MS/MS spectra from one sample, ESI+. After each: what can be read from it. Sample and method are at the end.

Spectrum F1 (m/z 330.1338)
"330.1334","100" [precursor]
"312.1235","4" [C18H18NO4+ (H2O lost)]
"299.0910","34" [C17H15O5+ (CH5N lost)]
"281.0808","26" [C17H13O4+ (CH7NO lost)]
"271.0963","8" [C16H15O4+ (C2H5NO lost)]
"263.0702","59" [C17H11O3+ (CH9NO2 lost)]
"253.0839","2"
"235.0748","10" [C16H11O2+ (C2H9NO3 lost)]
"161.0594","3" [C10H9O2+]
"151.0390","5" [C8H7O3+]
"149.0601","2"
"136.8920","2"
"123.0441","11" [C7H7O2+]
"76.9458","2"
"50.0676","1"
Composition C18H20NO5+; not identified further. RT = 1.6 min

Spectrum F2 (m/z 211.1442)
"211.1440","83" [precursor]
"126.0913","100" [C7H12NO+ (C4H7NO lost)]
"89.8669","6"
"84.9598","11"
"82.0920","6"
Likely formula C11H18N2O2 ([M+H]+, ion C11H19N2O2+). Likely class: Carboxylic acids and derivatives. RT = 1.6 min

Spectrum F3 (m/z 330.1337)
"330.1334","100" [precursor]
"327.7745","5"
"322.7051","5"
"312.1217","5"
"299.0916","35" [C17H15O5+ (CH5N lost)]
"281.0796","29"
"271.0963","8" [C16H15O4+ (C2H5NO lost)]
"263.0702","71" [C17H11O3+ (CH9NO2 lost)]
"251.1816","4"
"235.0752","20" [C16H11O2+ (C2H9NO3 lost)]
"151.0388","5" [C8H7O3+]
"123.0439","14" [C7H7O2+]
"70.9287","3"
Composition C18H20NO5+; not identified further. RT = 2.0 min

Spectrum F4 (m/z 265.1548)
"265.1549","11" [precursor]
"248.1275","6" [C14H18NO3+ (NH3 lost)]
"177.0545","100" [C10H9O3+ feruloyl acylium]
"145.0282","18" [C9H5O2+]
"89.1073","6" [C4H13N2+ from *NCCCCN]
"72.0811","6" [C4H10N+ from *CCCCN]
Level 2: Feruloylputrescine | C14H20N2O3 | [M+H]+ | COc1cc(C=CC(=O)NCCCCN)ccc1O. Compound class: Phenylpropanoids and polyketides / Cinnamic acids and derivatives. RT = 2.0 min

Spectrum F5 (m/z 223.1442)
"166.2121","6"
"138.0914","100" [C8H12NO+ (C4H7NO lost)]
"120.1014","5" [C5H14NO2+]
"110.0963","11" [C7H12N+]
"108.8752","5"
"107.1400","5"
"98.0602","27" [C5H8NO+]
"81.0701","11" [C6H9+]
"77.0220","5"
"57.9822","4"
Composition C12H19N2O2+; not identified further. RT = 2.3 min

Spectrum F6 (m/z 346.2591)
"346.2585","100" [precursor]
"328.2485","29" [C18H34NO4+ (H2O lost)]
"310.2373","20" [C18H32NO3+ (2 H2O lost)]
"284.2578","7" [C17H34NO2+ (CH2O3 lost)]
"266.2475","7" [C17H32NO+ (CH4O4 lost)]
"248.2365","8" [C17H30N+ (CH6O5 lost)]
"162.0066","3"
"85.9022","3"
Likely formula C18H35NO5 ([M+H]+, ion C18H36NO5+). RT = 2.3 min.
Ranked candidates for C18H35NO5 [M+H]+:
- 0.08 Broussonetine C, O=C(CCCO)CCCCCCCCCC1NC(CO)C(O)C1O
- 0.04 CC1NC(CCC(O)CCCCCCC(O)CC(=O)O)CCC1O
- 0.88 other

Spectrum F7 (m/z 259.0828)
"259.0826","100" [precursor]
"232.0714","13" [C11H10N3O3+ (HCN lost)]
"214.0606","2" [C11H8N3O2+ (CH3NO lost)]
"188.0816","13" [C10H10N3O+ (C2HNO2 lost)]
"170.0717","4" [C10H8N3+ (C2H3NO3 lost)]
"99.0574","1"
Likely formula C12H10N4O3 ([M+H]+, ion C12H11N4O3+). Likely class: Pteridines and derivatives. RT = 2.4 min.
Ranked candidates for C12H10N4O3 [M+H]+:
- 0.10 8-methoxy-7-methyl-1H-benzo[g]pteridine-2,4-dione, COc1cc2nc3[nH]c(=O)[nH]c(=O)c3nc2cc1C
- 0.07 11-hydroxylumichrome, Cc1cc2nc3[nH]c(=O)[nH]c(=O)c3nc2cc1CO
- 0.83 other

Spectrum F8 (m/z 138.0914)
"138.0913","96" [precursor]
"128.9505","52"
"121.1007","5"
"114.9706","23"
"110.0963","100" [C7H12N+ (CO lost)]
"108.0808","6" [C7H10N+ (CH2O lost)]
"93.0699","7" [C7H9+ (CH3NO lost)]
"88.9685","7"
"86.0600","5" [C4H8NO+ (C4H4 lost)]
"84.0445","13" [C4H6NO+ (C4H6 lost)]
"82.0653","7" [C5H8N+ (C3H4O lost)]
"72.9373","7"
"70.0652","10" [C4H8N+ (C4H4O lost)]
"69.0338","23" [C4H5O+ (C4H7N lost)]
"67.0477","4"
"56.9652","6"
"55.9348","43"
Composition C8H12NO+; not identified further. RT = 2.4 min

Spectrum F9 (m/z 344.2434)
"344.2427","100" [precursor]
"326.2323","34" [C18H32NO4+ (H2O lost)]
"282.2424","6" [C17H32NO2+ (CH2O3 lost)]
"277.0862","8"
"266.2104","8"
"264.2313","12" [C17H30NO+ (CH4O4 lost)]
"261.8569","5"
"77.9046","5"
Composition C18H34NO5+; not identified further. RT = 2.5 min.
Ranked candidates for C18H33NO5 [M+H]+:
- 0.11 O=C(CCCCO)CCCCC=CCCC1NC(CO)C(O)C1O
- 0.05 O=C(CCCO)CCCCCC=CCCC1NC(CO)C(O)C1O
- 0.05 O=C(CCCCO)CCCCCC=CCC1NC(CO)C(O)C1O
- 0.79 other

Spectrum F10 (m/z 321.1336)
"321.1345","6" [precursor]
"303.1227","74" [C17H19O5+ (H2O lost)]
"290.1477","4"
"285.1115","6" [C17H17O4+ (2 H2O lost)]
"275.1281","11" [C16H19O4+ (CH2O2 lost)]
"257.1172","100" [C16H17O3+ (CH2O2 + H2O lost)]
"239.1063","23" [C16H15O2+ (CH6O4 lost)]
"229.1220","14" [C15H17O2+ (C2H4O4 lost)]
"227.1059","4" [C15H15O2+ (C2H6O4 lost)]
"213.1275","11" [C15H17O+]
"213.0899","3"
"211.1133","15"
"201.1265","7" [C14H17O+]
"195.1154","5"
"187.1117","4" [C13H15O+]
"185.1318","6" [C14H17+]
"183.1168","8" [C14H15+]
"181.1003","5" [C14H13+]
"169.1004","3"
"130.1521","3"
"129.0703","3"
"86.0965","8"
"70.0975","3"
Likely formula C17H20O6 ([M+H]+, ion C17H21O6+). RT = 2.5 min.
Ranked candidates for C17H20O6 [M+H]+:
- 0.07 CC12C(=O)OC3CC4=C(O)C(=O)CCC4C4(CCC1(O)OC4)C32
- 0.04 CCC1OC(=O)C2=C1CC1OC(=O)C3(C)C(O)C4OC4C2(C)C13
- 0.89 other

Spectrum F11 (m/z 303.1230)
"303.1225","48" [precursor]
"275.1281","12" [C16H19O4+ (CO lost)]
"257.1172","100" [C16H17O3+ (CH2O2 lost)]
"239.1071","33" [C16H15O2+ (CH2O2 + H2O lost)]
"229.1221","27" [C15H17O2+ (C2H2O3 lost)]
"215.1070","16" [C14H15O2+ (C3H4O3 lost)]
"213.1280","14" [C15H17O+ (C2H2O4 lost)]
"211.1116","18" [C15H15O+ (C2H4O4 lost)]
"201.1277","13" [C14H17O+]
"187.1115","22" [C13H15O+]
"187.0761","9" [C12H11O2+]
"183.1164","17" [C14H15+]
"181.1006","11" [C14H13+]
"157.1006","8" [C12H13+]
"141.0702","8" [C11H9+]
"55.9096","5"
Composition C17H19O5+; not identified further. RT = 2.6 min

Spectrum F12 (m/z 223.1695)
"223.1692","32" [precursor]
"205.1586","15" [C14H21O+ (H2O lost)]
"163.1478","33" [C12H19+ (C2H4O2 lost)]
"159.1181","5"
"138.0914","10"
"135.1169","5" [C10H15+ (C4H8O2 lost)]
"123.1170","22" [C9H15+]
"121.1007","9"
"111.0797","4"
"109.1012","36" [C8H13+]
"107.0855","36" [C8H11+]
"96.0822","4"
"95.0855","100" [C7H11+]
"93.0701","10" [C7H9+]
"88.1061","3"
"81.0700","40" [C6H9+]
"67.0546","9" [C5H7+]
Composition C14H23O2+; not identified further. RT = 2.6 min

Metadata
Source given for the study: environmental samples
Mass spectrometer: Q Exactive
Preparation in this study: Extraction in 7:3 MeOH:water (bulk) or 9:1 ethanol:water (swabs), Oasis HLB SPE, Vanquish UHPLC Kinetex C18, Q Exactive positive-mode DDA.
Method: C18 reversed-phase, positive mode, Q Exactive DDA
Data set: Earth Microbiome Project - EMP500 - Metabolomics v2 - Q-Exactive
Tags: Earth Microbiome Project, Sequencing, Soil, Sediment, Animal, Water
